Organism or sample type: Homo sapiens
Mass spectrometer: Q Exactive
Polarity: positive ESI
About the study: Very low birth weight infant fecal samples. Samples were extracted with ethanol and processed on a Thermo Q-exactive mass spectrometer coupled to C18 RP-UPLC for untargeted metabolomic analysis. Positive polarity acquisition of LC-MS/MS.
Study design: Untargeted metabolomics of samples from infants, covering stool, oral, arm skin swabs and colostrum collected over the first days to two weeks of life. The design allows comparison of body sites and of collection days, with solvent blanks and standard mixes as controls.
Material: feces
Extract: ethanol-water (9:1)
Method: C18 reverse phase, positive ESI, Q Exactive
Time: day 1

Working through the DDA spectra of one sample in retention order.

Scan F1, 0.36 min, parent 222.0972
204.087 | 129 (C8H14NO5+ (H2O lost))
186.076 | 175 (C8H12NO4+ (2 H2O lost))
175.087 | 69
168.066 | 224 (C8H10NO3+ (3 H2O lost))
165.055 | 84
149.012 | 78
144.066 | 305 (C6H10NO3+ (C2H6O3 lost))
139.059 | 86
138.055 | 1000 (C7H8NO2+ (CH8O4 lost))
136.076 | 104
126.055 | 799 (C6H8NO2+ (C2H8O4 lost))
98.060 | 80 (C5H8NO+)
84.045 | 309 (C4H6NO+)
73.029 | 68
-> Level 2: N-acetylglucosamine | C8H15NO6 | [M+H]+ | CC(=O)NC1C(O)OC(CO)C(O)C1O Alternative with the same formula: N-Acetyl-D-Mannosamine (CC(O)=NC(C=O)C(O)C(O)C(O)CO).

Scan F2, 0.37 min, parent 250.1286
233.121 | 128
232.118 | 976 (C10H18NO5+ (H2O lost))
214.108 | 676 (C10H16NO4+ (2 H2O lost))
204.123 | 368 (C9H18NO4+ (CH2O2 lost))
187.116 | 113
186.113 | 1000 (C9H16NO3+ (CH2O2 + H2O lost))
186.077 | 116 (C8H12NO4+ (C2H8O2 lost))
168.102 | 250 (C9H14NO2+ (CH6O4 lost))
144.066 | 140 (C6H10NO3+)
138.055 | 184 (C7H8NO2+)
131.058 | 117
126.055 | 339 (C6H8NO2+)
84.045 | 125 (C4H6NO+)
72.081 | 207 (C4H10N+)
-> C10H20NO6+; most likely C10H19NO6 as [M+H]+. No structure assigned. Likely class: Carboxylic acids and derivatives.
Chance of each structure for C10H19NO6 [M+H]+: 14% CC(C)C(NCC1(O)OCC(O)C1O)C(=O)O (in silico); 13% CC(C)C(NCC(=O)C(O)C(O)CO)C(=O)O; 4% O=C(O)CCCCNCC1(O)OCC(O)C1O; 69% other

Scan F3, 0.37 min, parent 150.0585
150.058 | 127 (precursor)
134.035 | 42
133.032 | 695 (C5H9O2S+ (NH3 lost))
105.057 | 44
105.033 | 213
104.053 | 1000 (C4H10NS+ (CH2O2 lost))
102.055 | 272 (C4H8NO2+ (CH4S lost))
89.060 | 56
87.026 | 90 (C4H7S+ (CH5NO2 lost))
75.044 | 45
74.060 | 80 (C3H8NO+ (C2H4OS lost))
61.011 | 282 (C2H5S+ (C3H7NO2 lost))
57.034 | 55
56.050 | 786 (C3H6N+ (C2H6O2S lost))
-> Putatively Methionine (C5H11NO2S, [M+H]+): CSCCC(N)C(=O)O. Compound class: Carboxylic acids and derivatives.

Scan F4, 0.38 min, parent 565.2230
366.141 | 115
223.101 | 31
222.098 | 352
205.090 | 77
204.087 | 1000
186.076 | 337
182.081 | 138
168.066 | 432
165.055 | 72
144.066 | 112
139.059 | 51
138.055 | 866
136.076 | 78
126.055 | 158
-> No annotation.

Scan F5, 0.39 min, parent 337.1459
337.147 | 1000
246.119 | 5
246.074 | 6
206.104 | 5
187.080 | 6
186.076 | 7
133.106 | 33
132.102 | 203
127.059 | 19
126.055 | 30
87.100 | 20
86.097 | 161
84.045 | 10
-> Not annotated.

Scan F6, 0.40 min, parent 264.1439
264.144 | 61 (precursor)
247.137 | 119
246.134 | 860 (C11H20NO5+ (H2O lost))
229.126 | 98
228.123 | 657 (C11H18NO4+ (2 H2O lost))
218.139 | 284 (C10H20NO4+ (CH2O2 lost))
210.113 | 57 (C11H16NO3+ (3 H2O lost))
201.132 | 125
200.128 | 1000 (C10H18NO3+ (CH2O2 + H2O lost))
182.118 | 200 (C10H16NO2+ (CH6O4 lost))
132.102 | 140 (C6H14NO2+)
131.058 | 111
122.071 | 88
86.097 | 315 (C5H12N+)
-> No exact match. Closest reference: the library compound, CC(C)CC(NC(C=O)C(O)C(O)C(O)CO)C(=O)O ([M+H]+ 294.1547), shifted by -30.0106 (-CH2O). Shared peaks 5, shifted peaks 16. Formula C11H21NO6, [M+H]+. The formula is firmer than the structure.

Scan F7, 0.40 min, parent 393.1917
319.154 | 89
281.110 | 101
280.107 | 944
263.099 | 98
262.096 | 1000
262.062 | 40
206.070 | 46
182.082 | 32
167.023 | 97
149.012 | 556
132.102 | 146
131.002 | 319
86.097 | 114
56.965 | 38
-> Unknown.

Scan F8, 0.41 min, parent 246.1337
246.135 | 406 (precursor)
229.126 | 68
228.123 | 588 (C11H18NO4+ (H2O lost))
218.139 | 150 (C10H20NO4+ (CO lost))
201.132 | 114
200.128 | 1000 (C10H18NO3+ (CH2O2 lost))
182.118 | 278 (C10H16NO2+ (CH2O2 + H2O lost))
153.055 | 70 (C8H9O3+ (C3H11NO2 lost))
132.102 | 69 (C6H14NO2+)
131.058 | 213
113.035 | 236
87.031 | 90
86.096 | 350 (C5H12N+)
84.044 | 73 (C4H6NO+)
-> Ion formula C11H20NO5+; adduct and structure open. Likely class: Carboxylic acids and derivatives.

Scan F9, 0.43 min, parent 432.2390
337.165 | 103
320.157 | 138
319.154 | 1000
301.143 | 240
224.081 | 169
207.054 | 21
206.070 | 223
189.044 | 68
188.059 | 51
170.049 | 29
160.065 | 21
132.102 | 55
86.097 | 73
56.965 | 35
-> No annotation.

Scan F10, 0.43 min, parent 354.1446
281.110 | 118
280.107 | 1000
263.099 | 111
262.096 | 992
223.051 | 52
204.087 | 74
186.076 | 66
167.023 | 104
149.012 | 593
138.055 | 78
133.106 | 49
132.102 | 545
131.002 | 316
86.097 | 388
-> No annotation.

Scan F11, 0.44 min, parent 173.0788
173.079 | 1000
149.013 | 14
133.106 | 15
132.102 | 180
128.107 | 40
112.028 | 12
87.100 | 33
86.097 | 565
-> Unassigned.

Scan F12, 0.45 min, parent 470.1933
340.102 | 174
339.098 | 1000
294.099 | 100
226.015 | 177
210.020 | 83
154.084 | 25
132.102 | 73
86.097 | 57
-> No annotation.

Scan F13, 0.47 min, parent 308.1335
308.134 | 400 (precursor)
291.126 | 145
290.123 | 956 (C12H20NO7+ (H2O lost))
273.116 | 131
272.113 | 952 (C12H18NO6+ (2 H2O lost))
263.132 | 81
262.128 | 594 (C11H20NO6+ (CH2O2 lost))
245.121 | 129
244.118 | 1000 (C11H18NO5+ (CH2O2 + H2O lost))
226.108 | 308 (C11H16NO4+ (CH6O4 lost))
132.102 | 98 (C6H14NO2+)
128.107 | 125 (C7H14NO+)
97.029 | 137 (C5H5O2+)
86.097 | 424 (C5H12N+)
-> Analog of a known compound (CC(C)CC(NC(C=O)C(O)C(O)C(O)CO)C(=O)O); mass difference +13.9793, +O -H2. (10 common, 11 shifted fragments) Formula C12H21NO8, [M+H]+. The link is tentative.

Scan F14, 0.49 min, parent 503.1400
503.135 | 1000 (precursor)
492.088 | 29
342.089 | 124
341.085 | 932 (C13H18NaO9+)
340.077 | 124 (C13H17NaO9+•)
307.001 | 27
272.111 | 142
185.042 | 53 (C6H10NaO5+)
179.031 | 115 (C7H8NaO4+)
178.024 | 193 (C7H7NaO4+•)
177.016 | 331 (C7H6NaO4+)
140.068 | 29
124.054 | 28
82.005 | 30
-> C19H28NaO14+; most likely C19H28O14 as [M+Na]+. No structure assigned. Likely class: Organooxygen compounds.
Chance of each structure for C19H28O14 [M+Na]+: 11% COc1cc(O)cc(OC2OC(CO)C(O)C(O)C2O)c1OC1OC(CO)C(O)C(O)C1O (in silico); 4% COc1c(OC2OC(CO)C(O)C(O)C2O)ccc(OC2OC(CO)C(O)C(O)C2O)c1O (in silico); 4% COc1cc(OC2OC(CO)C(O)C(O)C2O)cc(O)c1OC1OC(CO)C(O)C(O)C1O (in silico); 81% other

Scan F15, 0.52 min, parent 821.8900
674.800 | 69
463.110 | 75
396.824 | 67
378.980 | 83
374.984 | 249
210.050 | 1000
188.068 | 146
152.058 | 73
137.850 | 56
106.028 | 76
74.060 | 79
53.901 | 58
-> No annotation.

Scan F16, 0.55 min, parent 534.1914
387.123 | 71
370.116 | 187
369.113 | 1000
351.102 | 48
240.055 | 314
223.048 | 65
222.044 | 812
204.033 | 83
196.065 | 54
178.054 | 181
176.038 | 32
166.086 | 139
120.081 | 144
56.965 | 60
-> Unassigned.

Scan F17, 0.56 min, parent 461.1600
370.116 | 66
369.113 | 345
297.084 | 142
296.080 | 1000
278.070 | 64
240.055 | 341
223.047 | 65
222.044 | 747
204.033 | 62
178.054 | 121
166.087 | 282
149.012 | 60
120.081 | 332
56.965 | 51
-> Unassigned.

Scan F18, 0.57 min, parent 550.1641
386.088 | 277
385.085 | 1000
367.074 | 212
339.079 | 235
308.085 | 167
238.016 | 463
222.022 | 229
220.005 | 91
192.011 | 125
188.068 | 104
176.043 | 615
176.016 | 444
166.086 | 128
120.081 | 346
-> Unknown.

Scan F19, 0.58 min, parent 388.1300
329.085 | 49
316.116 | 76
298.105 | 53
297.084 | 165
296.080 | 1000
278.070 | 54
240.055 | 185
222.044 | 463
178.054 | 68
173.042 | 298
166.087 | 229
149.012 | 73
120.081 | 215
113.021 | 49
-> Unassigned.

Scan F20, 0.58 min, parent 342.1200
342.119 | 224 (precursor)
325.111 | 189
324.108 | 1000 (C15H18NO7+ (H2O lost))
307.100 | 181
306.097 | 999 (C15H16NO6+ (2 H2O lost))
296.113 | 296 (C14H18NO6+ (CH2O2 lost))
296.080 | 226
278.102 | 804 (C14H16NO5+ (CH2O2 + H2O lost))
260.092 | 195 (C14H14NO4+ (CH6O4 lost))
166.086 | 212 (C9H12NO2+)
163.076 | 727 (C10H11O2+)
130.065 | 230 (C9H8N+)
120.081 | 677 (C8H10N+)
105.034 | 463 (C7H5O+)
-> C15H20NO8+; most likely C15H19NO8 as [M+H]+. No structure assigned. Likely class: Carboxylic acids and derivatives.
Chance of each structure for C15H19NO8 [M+H]+: 15% O=C(O)C(Cc1ccccc1)NC(=O)C1OC(O)C(O)C(O)C1O (in silico); 5% O=C(O)C(Cc1ccccc1)NCC(=O)C(O)C(O)C(O)C(=O)O; 80% other

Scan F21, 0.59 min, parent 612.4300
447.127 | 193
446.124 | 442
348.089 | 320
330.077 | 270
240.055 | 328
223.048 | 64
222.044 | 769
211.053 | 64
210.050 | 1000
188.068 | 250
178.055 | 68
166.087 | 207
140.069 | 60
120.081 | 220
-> No confident match or formula.

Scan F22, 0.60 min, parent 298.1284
281.121 | 183
280.118 | 1000 (C14H18NO5+ (H2O lost))
263.111 | 162
262.107 | 938 (C14H16NO4+ (2 H2O lost))
252.123 | 148 (C13H18NO4+ (CH2O2 lost))
235.116 | 160
234.113 | 918 (C13H16NO3+ (CH2O2 + H2O lost))
216.102 | 175 (C13H14NO2+ (CH6O4 lost))
198.092 | 144 (C13H12NO+)
156.081 | 133 (C11H10N+)
132.081 | 181 (C9H10N+)
131.058 | 170
120.081 | 374 (C8H10N+)
91.054 | 150 (C7H7+)
-> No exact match. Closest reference: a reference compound, O=CC(NC(Cc1ccccc1)C(=O)O)C(O)C(O)C(O)CO ([M+H]+ 328.1391), shifted by -30.0106 (-CH2O). 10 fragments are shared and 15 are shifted. Likely C14H19NO6, observed as [M+H]+. The link is tentative.

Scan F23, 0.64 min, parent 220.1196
220.118 | 375 (precursor)
202.108 | 281 (C9H16NO4+ (H2O lost))
184.097 | 240 (C9H14NO3+ (2 H2O lost))
176.118 | 278
175.087 | 255
142.086 | 69 (C7H12NO2+ (C2H6O3 lost))
124.076 | 106 (C7H10NO+ (C2H8O4 lost))
116.034 | 153 (C4H6NO3+)
103.076 | 81 (C5H11O2+)
98.024 | 67 (C4H4NO2+)
95.060 | 195
90.055 | 1000 (C3H8NO2+)
85.065 | 71 (C5H9O+)
72.045 | 82 (C3H6NO+)
-> Level 3: C9H17NO5 | [M+H]+ | pantothenic acid or isomer | CC(C)(CO)C(O)C(=O)NCCC(=O)O. Belongs to Organic oxygen compounds / Organooxygen compounds.

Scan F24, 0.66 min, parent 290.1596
290.160 | 1000 (precursor)
231.086 | 393 (C10H15O6+ (C3H9N lost))
230.081 | 84
215.023 | 106
213.076 | 70 (C10H13O5+ (C3H11NO lost))
173.044 | 174 (C7H9O5+)
149.013 | 74
144.102 | 78 (C7H14NO2+)
129.055 | 377 (C6H9O3+)
103.039 | 68 (C4H7O3+)
101.060 | 203 (C5H9O2+)
85.029 | 834 (C4H5O2+)
60.081 | 224 (C3H10N+)
57.070 | 64 (C4H9+)
-> acylcarnitine; CAR 6:1;O2; C13H23NO6; [M+H]+.

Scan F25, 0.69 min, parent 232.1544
232.155 | 409 (precursor)
215.089 | 63
173.081 | 185 (C8H13O4+ (C3H9N lost))
144.102 | 22 (C7H14NO2+ (C4H8O2 lost))
132.029 | 60
129.102 | 25
86.032 | 43
86.024 | 24
85.029 | 1000 (C4H5O2+)
84.081 | 25
74.060 | 51
60.081 | 103 (C3H10N+)
-> C11H21NO4, seen as [M+H]+: CAR 4:0.

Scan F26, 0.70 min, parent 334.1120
334.112 | 345 (precursor)
217.105 | 24
203.074 | 79
202.070 | 1000 (C7H9N5NaO+)
150.063 | 201
149.060 | 156 (C9H9O2+)
140.068 | 89 (C5H11NNaO2+)
-> C12H17N5NaO5+; most likely C12H17N5O5 as [M+Na]+. No structure assigned. Likely class: Purine nucleosides.
Chance of each structure for C12H17N5O5 [M+Na]+: 30% N2,N2-Dimethylguanosine, CN(C)c1nc2c(ncn2C2OC(CO)C(O)C2O)c(=O)[nH]1; 4% CCNc1nc2c(ncn2C2OC(CO)C(O)C2O)c(=O)[nH]1; 66% other

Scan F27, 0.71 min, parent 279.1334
279.134 | 180 (precursor)
262.107 | 64 (C14H16NO4+ (NH3 lost))
239.089 | 75
234.112 | 67 (C13H16NO3+ (CH3NO lost))
233.071 | 65
220.040 | 105
176.071 | 84
149.024 | 163 (C8H5O3+)
137.079 | 92
136.076 | 892 (C8H10NO+)
119.050 | 57 (C8H7O+)
117.074 | 53
116.071 | 1000 (C5H10NO2+)
70.066 | 134 (C4H8N+)
-> [M+H]+ of C14H18N2O4. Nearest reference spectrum tyrosyl-proline, NC(Cc1ccc(O)cc1)C(=O)N1CCCC1C(=O)O; the fit is partial, so an isomer is as likely. (Organic acids and derivatives > Carboxylic acids and derivatives)

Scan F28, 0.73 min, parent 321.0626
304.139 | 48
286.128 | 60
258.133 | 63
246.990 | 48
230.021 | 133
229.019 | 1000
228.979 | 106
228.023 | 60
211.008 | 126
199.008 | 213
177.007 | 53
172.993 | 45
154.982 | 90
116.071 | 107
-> Unassigned.

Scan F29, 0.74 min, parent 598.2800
458.305 | 58
366.141 | 191 (C14H24NO10+)
233.149 | 826 (C10H21N2O4+)
204.087 | 797 (C8H14NO5+)
187.144 | 58 (C9H19N2O2+)
186.077 | 613 (C8H12NO4+)
168.065 | 200 (C8H10NO3+)
144.066 | 343 (C6H10NO3+)
138.055 | 379 (C7H8NO2+)
132.103 | 78 (C6H14NO2+)
126.055 | 1000 (C6H8NO2+)
84.045 | 111 (C4H6NO+)
74.060 | 245 (C3H8NO+)
60.045 | 110 (C2H6NO+)
-> C24H44N3O14+; most likely C24H43N3O14 as [M+H]+. No structure assigned. Likely class: Organooxygen compounds.
Chance of each structure for C24H43N3O14 [M+H]+: 8% CCC(C)C(NC(=O)C(N)C(C)OC1OC(CO)C(O)C(OC2OC(CO)C(O)C(O)C2O)C1NC(C)=O)C(=O)O (in silico); 4% CC(=O)NC1C(OC(C)C(N)C(=O)NC(CC(C)C)C(=O)O)OC(CO)C(O)C1OC1OC(CO)C(O)C(O)C1O (in silico); 88% other

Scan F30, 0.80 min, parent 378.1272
378.128 | 1000 (precursor)
303.042 | 96
282.077 | 33
281.075 | 422 (C10H14N2NaO6+ (C5H7NO lost))
263.063 | 376 (C10H12N2NaO5+)
246.980 | 33
235.069 | 202 (C9H12N2NaO4+)
162.873 | 26
149.012 | 41
140.068 | 137 (C5H11NNaO2+)
138.053 | 272 (C5H9NNaO2+)
104.024 | 28
89.060 | 28 (C4H9O2+)
57.071 | 37 (C4H9+)
-> C15H21N3NaO7+; most likely C15H21N3O7 as [M+Na]+. No structure assigned.
Chance of each structure for C15H21N3O7 [M+Na]+: 20% O=C(O)CCC(NC(=O)C1CCC(=O)N1)C(=O)N1CCCC1C(=O)O (in silico); 80% other
